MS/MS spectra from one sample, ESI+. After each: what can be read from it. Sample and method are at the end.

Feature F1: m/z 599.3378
129.104 10, 141.103 25 = C7H13N2O+
169.097 100 = C8H13N2O2+, 170.101 12
201.123 36 = C9H17N2O3+, 203.137 27
229.120 16, 254.186 12 = C13H24N3O2+
282.181 29 = C14H24N3O3+, 326.171 34 = C15H24N3O5+
371.227 35, 372.230 13
397.207 33, 510.287 16
Call: Ion C27H47N6O9+, likely [M+H]+ of C27H46N6O9; structure open. Class: Polypeptides. Confidence 0.96. Elutes at 235 s.

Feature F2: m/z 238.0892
105.070 13 = C8H9+ loss of C4H7NO2S, 107.085 54 = C8H11+ loss of C4H5NO2S
119.086 20 = C9H11+ loss of C3H5NO2S, 130.064 20 = C9H8N+ loss of C3H8O2S
134.096 100 = C9H12N+ loss of C3H4O2S, 144.079 15
145.088 95, 146.096 40 = C10H12N+ loss of C2H4O2S
149.040 23, 151.059 28 = C9H11S+ loss of C3H5NO2
158.096 38 = C11H12N+ loss of CH4O2S, 175.058 13 = C11H11S+ loss of CH5NO2
192.084 24 = C11H14NS+ loss of CH2O2, 238.087 28 = precursor
Call: Ion C12H16NO2S+, likely [M+H]+ of C12H15NO2S; structure open. Class: Carboxylic acids and derivatives. Confidence 0.96. Elutes at 251 s.
Structure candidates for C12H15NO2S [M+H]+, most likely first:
2-(3,4-dimethylphenyl)-1,3-thiazolidine-4-carboxylic acid, Cc1ccc(C2NC(C(=O)O)CS2)cc1C: 16%
2-(3,5-dimethylphenyl)-1,3-thiazolidine-4-carboxylic acid, Cc1cc(C)cc(C2NC(C(=O)O)CS2)c1: 16%
none of these: 68%

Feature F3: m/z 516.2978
126.021 100 = C2H8NO3S+, 159.115 25
161.133 33 = C12H17+, 173.133 20 = C13H17+
185.132 28 = C14H17+, 199.146 18
208.064 19 = C7H14NO4S+, 213.163 19 = C16H21+
319.240 25 = C24H31+ loss of C2H15NO7S, 337.249 78 = C24H33O+ loss of C2H13NO6S
355.261 30 = C24H35O2+ loss of C2H11NO5S, 462.266 62 = C26H40NO4S+ loss of 3 H2O
463.270 18, 480.278 36 = C26H42NO5S+ loss of 2 H2O
Call: [M+H]+ of taurohyocholic acid (C26H45NO7S); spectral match. C12CC(O)CCC1(C)C1CCC3(C)C(C(C)CCC(=O)NCCS(=O)(=O)O)CCC3C1C(O)C2O Stereochemistry is not determined. Elutes at 304 s.

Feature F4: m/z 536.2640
148.004 100, 319.233 6
337.254 8, 393.240 12
411.245 56, 412.253 13 = C22H38NO4S+ loss of C4H5NaO3
484.241 7 = C24H38NO7S+ loss of C2H5Na, 485.253 8
500.239 6, 502.258 16
518.250 18 = C26H41NNaO6S+ loss of H2O, 519.257 19
520.272 14, 536.265 22 = precursor
Call: Ion C26H43NNaO7S+, likely [M+Na]+ of C26H43NO7S; structure open. Class: Steroids and steroid derivatives. Confidence 0.94. Elutes at 316 s.
Structure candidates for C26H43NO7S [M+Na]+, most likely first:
CC(CCC(=O)NCCS(=O)(=O)O)C1CCC2C3C(OO)C=C4CC(O)CCC4(C)C3CCC12C (in silico): 7%
CC(CCC(=O)NCCS(=O)(=O)O)C1C=CC2C3C(O)C(O)C4CC(O)CCC4(C)C3CCC12C (in silico): 4%
CC(CCC(=O)NCCS(=O)(=O)O)C1CCC2C3C(O)C=C4CC(O)CCC4(C)C3CC(O)C12C (in silico): 4%
none of these: 85%

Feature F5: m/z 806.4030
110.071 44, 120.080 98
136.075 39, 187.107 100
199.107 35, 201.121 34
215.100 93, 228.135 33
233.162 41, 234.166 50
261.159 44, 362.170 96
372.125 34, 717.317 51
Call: Not annotated. Elutes at 339 s.

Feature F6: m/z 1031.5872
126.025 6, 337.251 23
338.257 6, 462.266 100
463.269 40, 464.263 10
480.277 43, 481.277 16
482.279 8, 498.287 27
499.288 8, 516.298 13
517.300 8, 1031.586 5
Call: The ion is C52H91N2O14S2+. Class: Steroids and steroid derivatives. Confidence 1.00. Elutes at 346 s.
Structure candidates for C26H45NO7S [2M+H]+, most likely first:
Taurocholic acid, CC(CCC(=O)NCCS(=O)(=O)O)C1CCC2C3C(O)CC4CC(O)CCC4(C)C3CC(O)C12C: 30%
CC1CC(O)CC2CC(O)C3C(CC(O)C4(C)C(C(C)CCC(=O)NCCS(=O)(=O)O)CCC34)C12: 3%
none of these: 67%

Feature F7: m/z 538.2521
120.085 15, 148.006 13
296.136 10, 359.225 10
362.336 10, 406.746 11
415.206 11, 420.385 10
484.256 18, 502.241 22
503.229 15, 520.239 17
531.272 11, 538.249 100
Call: No confident match or formula. Elutes at 391 s.

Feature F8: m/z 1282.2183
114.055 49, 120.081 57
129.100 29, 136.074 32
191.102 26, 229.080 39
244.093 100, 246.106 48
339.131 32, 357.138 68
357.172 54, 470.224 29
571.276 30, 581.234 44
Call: Unassigned. Elutes at 424 s.

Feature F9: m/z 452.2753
155.004 9, 173.022 9
184.071 10, 264.938 7
274.976 8, 280.257 21
281.274 9, 311.257 100 = C19H35O3+ loss of C2H8NO4P
312.261 18, 313.273 10 = C19H37O3+ loss of C2H6NO4P
323.227 10, 341.246 16 = C16H38O5P+ loss of C5H5NO2
359.238 8, 372.003 8
Call: The ion is C21H43NO7P+. Confidence 0.97. Elutes at 487 s.

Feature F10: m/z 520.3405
104.107 15 = C5H14NO+, 125.000 7 = C2H6O4P+
184.074 100 = C5H15NO4P+, 185.076 6
520.340 16 = precursor
Call: [M+H]+ of LPC 18:2, C26H50NO7P (rule-based lipid annotation). Elutes at 507 s.

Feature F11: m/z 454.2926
155.011 6 = C3H8O5P+, 282.279 14 = C18H36NO+ loss of C3H9O6P
313.273 100 = C19H37O3+ loss of C2H8NO4P, 314.276 21
Call: Lipid: LPE 16:0 (C21H44NO7P, [M+H]+). Elutes at 516 s.

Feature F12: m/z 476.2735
120.966 8, 176.991 8
195.002 21 = C3H9NaO6P+, 228.982 5
306.276 6, 313.272 39 = C19H37O3+ loss of C2H7NNaO4P
314.277 11, 337.271 16
353.267 8 = C19H38NaO4+ loss of C2H6NO3P, 415.217 22
416.222 6, 433.230 100 = C19H39NaO7P+ loss of C2H5N
434.234 28, 476.270 9 = precursor
Call: [M+Na]+ of C21H44NO7P. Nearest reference: LPE 16:0; the fit is partial. Elutes at 517 s.

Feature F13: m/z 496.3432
104.108 25 = C5H14NO+, 125.001 10 = C2H6O4P+
184.075 100, 185.077 7
313.273 7 = C19H37O3+ loss of C5H14NO4P, 478.329 5 = C24H49NO6P+ loss of H2O
496.341 23 = precursor
Call: [M+H]+ of LPC 16:0, C24H50NO7P; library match, given at the level the spectrum supports. Elutes at 519 s.

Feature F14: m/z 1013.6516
104.107 25 = C5H14NO+, 459.248 36
460.251 9, 518.322 100
519.324 28, 520.331 6
1013.650 17
Call: The ion is C48H100N2NaO14P2+. Confidence 0.99. Elutes at 520 s.

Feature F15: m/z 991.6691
104.107 13 = C5H14NO+, 184.073 28 = C5H15NO4P+
478.328 5, 496.340 100
497.342 27, 991.667 14 = precursor
Call: The ion is C48H101N2O14P2+. Class: Glycerophospholipids. Confidence 0.98. Elutes at 522 s.

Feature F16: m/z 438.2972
155.011 9, 266.283 100 = C18H36N+ loss of C3H9O6P
267.286 22, 268.290 4
284.293 20 = C18H38NO+ loss of C3H7O5P, 364.258 8 = C18H39NO4P+ loss of C3H6O2
420.286 10 = C21H43NO5P+ loss of H2O, 438.297 9 = precursor
Call: Tentative: LPE O-16:1 (C21H44NO6P, [M+H]+). Double-bond position and branching are not determined. Elutes at 531 s.

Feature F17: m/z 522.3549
104.107 14 = C5H14NO+, 125.000 5 = C2H6O4P+
184.073 100 = C5H15NO4P+, 185.076 7
339.290 6 = C21H39O3+ loss of C5H14NO4P, 522.353 15 = precursor
Call: Level 3: LPC 18:1 | C26H52NO7P | [M+H]+. Elutes at 532 s.

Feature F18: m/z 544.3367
104.107 30 = C5H14NO+, 146.981 21 = C2H5NaO4P+
184.072 25, 339.288 17
340.290 5, 483.239 6
485.263 100 = C23H43NaO7P+ loss of C3H9N, 486.266 23
487.264 7, 544.333 20 = precursor
Call: Ion C26H52NNaO7P+, likely [M+Na]+ of C26H52NO7P; structure open. Class: Glycerophospholipids. Confidence 0.98. Elutes at 533 s.

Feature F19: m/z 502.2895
104.106 10, 120.966 8
195.001 20 = C3H9NaO6P+, 339.289 39
340.298 8, 379.281 10 = C21H40NaO4+ loss of C2H6NO3P
441.235 24 = C21H39NaO6P+ loss of C2H7NO, 442.244 7
443.252 8, 457.203 10
459.247 100 = C21H41NaO7P+ loss of C2H5N, 460.250 26
475.205 9, 502.295 15 = precursor
Call: Level 3: C23H46NO7P | [M+Na]+ | LPE 18:1 or isomer. Elutes at 533 s.

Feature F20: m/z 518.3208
104.107 17 = C5H14NO+, 125.000 5
184.073 100, 339.288 4
459.246 10 = C21H41NaO7P+ loss of C3H9N, 475.208 4
504.341 6
Call: The ion is C24H50NNaO7P+. Confidence 1.00. Elutes at 536 s.

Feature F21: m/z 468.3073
98.980 11, 124.019 8
155.009 18 = C3H8O5P+, 241.966 5
271.260 12, 293.038 6
296.291 23, 297.294 10
313.272 6 = C19H37O3+ loss of C3H10NO4P, 327.289 100 = C20H39O3+ loss of C2H8NO4P
328.293 26, 336.182 7
407.254 7 = C20H40O6P+ loss of C2H7NO, 441.202 7
Call: [M+H]+ of LPE 17:0, C22H46NO7P (rule-based lipid annotation). Elutes at 538 s.

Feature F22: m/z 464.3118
98.983 5 = H4O4P+, 121.104 5
149.036 5 = C5H10O3P+, 155.009 12 = C3H8O5P+
292.299 100 = C20H38N+ loss of C3H9O6P, 293.302 20
294.307 7, 310.310 46 = C20H40NO+ loss of C3H7O5P
311.313 7, 327.285 5
375.801 5, 390.272 10
446.303 10 = C23H45NO5P+ loss of H2O, 447.306 5
Call: Ion C23H47NO6P+, likely [M+H]+ of C23H46NO6P; structure open. Confidence 0.94. Elutes at 543 s.
Structure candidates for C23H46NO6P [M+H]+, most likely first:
CCCCCC=CCC=CCCCCCCCCNCCOP(=O)(O)OCC(O)CO (in silico): 14%
none of these: 86%

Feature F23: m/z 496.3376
104.106 29 = C5H14NO+, 105.109 4
124.998 8 = C2H6O4P+, 155.006 6
184.073 100 = C5H15NO4P+, 185.076 11
186.075 5, 313.276 7
478.331 4 = C24H49NO6P+ loss of H2O, 479.329 5
496.337 21 = precursor
Call: Level 3: LPC 16:0 | C24H50NO7P | [M+H]+. Elutes at 553 s.

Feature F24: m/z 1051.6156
106.050 8 = C3H8NO3+, 155.010 8 = C3H8O5P+
184.073 18 = C5H15NO4P+, 260.053 9
341.303 100 = C21H41O3+, 342.307 24
354.297 8 = C21H40NO3+, 421.270 32
422.273 9, 508.302 23
509.306 6, 524.369 17
526.313 51, 527.316 15
Call: The ion is C48H97N2O18P2+. Confidence 0.95. Elutes at 560 s.

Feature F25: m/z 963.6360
216.065 7 = C12H10NO3+, 310.311 6 = C20H40NO+
341.304 74 = C21H41O3+, 342.307 22
421.270 6, 464.312 26
465.314 6, 482.324 100
483.326 29, 484.328 6
Call: The ion is C46H97N2O14P2+. Confidence 0.95. Elutes at 563 s.

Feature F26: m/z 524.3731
104.108 21 = C5H14NO+, 125.000 6 = C2H6O4P+
184.074 100, 185.076 6
341.305 20 = C21H41O3+ loss of C5H14NO4P, 506.359 5 = C26H53NO6P+ loss of H2O
524.372 20 = precursor
Call: Level 3: LPC 18:0 | C26H54NO7P | [M+H]+. Elutes at 564 s.

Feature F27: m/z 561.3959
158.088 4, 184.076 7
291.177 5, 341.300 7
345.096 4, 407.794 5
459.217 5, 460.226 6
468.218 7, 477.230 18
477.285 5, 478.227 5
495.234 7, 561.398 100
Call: No confident match or formula. Elutes at 574 s.

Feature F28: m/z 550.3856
104.107 18 = C5H14NO+, 184.073 100 = C5H15NO4P+
185.077 6, 207.998 4
258.111 5, 341.302 4 = C21H41O3+
367.318 4 = C23H43O3+ loss of C5H14NO4P, 461.261 4
532.376 6 = C28H55NO6P+ loss of H2O, 550.386 19 = precursor
Call: lysophosphatidylcholine; LPC 20:1; C28H56NO7P; [M+H]+. Double-bond position and branching are not determined. Elutes at 577 s.

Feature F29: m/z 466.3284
155.010 9 = C3H8O5P+, 294.314 100 = C20H40N+ loss of C3H9O6P
295.317 26, 312.325 32 = C20H42NO+ loss of C3H7O5P
313.330 6, 392.291 6 = C20H43NO4P+ loss of C3H6O2
448.318 7 = C23H47NO5P+ loss of H2O, 466.328 11 = precursor
Call: Ion C23H49NO6P+, likely [M+H]+ of C23H48NO6P; structure open. Confidence 0.97. Elutes at 578 s.
Structure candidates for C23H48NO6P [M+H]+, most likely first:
CCCCCCCCC=CCCCCCCCCNCCOP(=O)(O)OCC(O)CO (in silico): 9%
none of these: 91%

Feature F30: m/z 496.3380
67.025 11, 95.094 11
155.012 13, 173.022 13
184.074 100, 220.907 11
231.085 11, 313.270 18
324.325 14 = C21H42NO+ loss of C3H9O6P, 347.114 11
355.319 43 = C22H43O3+ loss of C2H8NO4P, 356.324 31
378.363 11, 487.910 11
Call: Best ion formula, uncertain: C24H51NO7P+. Confidence 0.84. Elutes at 582 s.

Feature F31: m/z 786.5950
104.108 9, 124.997 7
184.074 100, 185.076 14
374.664 6, 440.179 5
517.115 5, 524.375 6 = C26H55NO7P+
571.265 5, 614.277 5
627.093 6, 681.455 6
711.613 5, 786.595 14 = precursor
Call: phosphatidylcholine; PC 36:2; C44H84NO8P; [M+H]+. Elutes at 582 s.

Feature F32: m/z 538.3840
104.107 32 = C5H14NO+, 125.002 9
155.010 4 = C3H8O5P+, 166.062 7 = C5H13NO3P+
173.017 5, 184.073 100 = C5H15NO4P+
185.074 7, 341.303 6 = C21H41O3+ loss of C6H16NO4P
355.318 31 = C22H43O3+ loss of C5H14NO4P, 520.381 7 = C27H55NO6P+ loss of H2O
538.386 27 = precursor
Call: Level 3: LPC 19:0 | C27H56NO7P | [M+H]+. Elutes at 588 s.

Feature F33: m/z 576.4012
104.106 13 = C5H14NO+, 184.073 100 = C5H15NO4P+
258.115 8 = C15H16NO3+, 262.020 8
271.000 8, 309.875 8
319.994 7, 341.362 8
346.807 8, 480.195 7
532.319 8, 558.381 12
573.837 7, 576.407 22 = precursor
Call: Level 3: LPC 22:2 | C30H58NO7P | [M+H]+. Elutes at 593 s.

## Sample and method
Organism: Mus musculus
Acquired on: maXis
Preparation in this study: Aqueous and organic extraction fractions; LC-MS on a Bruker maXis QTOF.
Extract: aqueous
Project: Mouse dataset
Accession: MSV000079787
